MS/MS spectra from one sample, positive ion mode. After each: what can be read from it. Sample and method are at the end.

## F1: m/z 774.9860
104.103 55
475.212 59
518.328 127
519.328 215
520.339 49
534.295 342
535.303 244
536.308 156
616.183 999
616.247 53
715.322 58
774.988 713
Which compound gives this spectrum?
Unknown. Retention 1.6 min.

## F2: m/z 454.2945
282.283 48
313.275 650 C19H37O3+ (loss of C2H8NO4P)
393.244 57 C19H38O6P+ (loss of C2H7NO)
436.283 208 C21H43NO6P+ (loss of H2O)
454.294 999 precursor
What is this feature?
Level 3: LPE 16:0 | C21H44NO7P | [M+H]+. Retention 1.7 min.

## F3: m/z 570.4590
89.061 47 C4H9O2+
133.086 97 C6H13O3+
177.112 58 C8H17O4+
221.139 19 C10H21O5+
327.204 22 C14H31O8+
371.229 402 C16H35O9+ (loss of C13H29N)
511.281 39
512.362 43
553.433 100 C29H61O9+ (loss of NH3)
570.459 999 precursor
Identity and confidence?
Likely formula C29H60O9 ([M+NH4]+, ion C29H64NO9+). Class: Organooxygen compounds. Retention 2.0 min.
Ranked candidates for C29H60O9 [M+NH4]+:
- 23% CCCCCCCCCCCC(C)OCCOCCOCCOCCOCCOCCOCCOCCO
- 6% CCCCCCCCCCCCCOCCOCCOCCOCCOCCOCCOCCOCCO
- 3% CCCCCCC(CCCCCC)OCCOCCOCCOCCOCCOCCOCCOCCO (in silico)
- 68% something else

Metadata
Sample origin: Rattus norvegicus
This injection: time: 4 week of age; method: RP LC-QTOF; material: plasma; strain: high capacity runner (HCR); sex: Male; treatment: untrained control
Project: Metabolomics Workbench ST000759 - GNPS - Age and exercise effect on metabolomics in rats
Keywords: Metabolomics Workbench, ST000759, MS analysis
Accession: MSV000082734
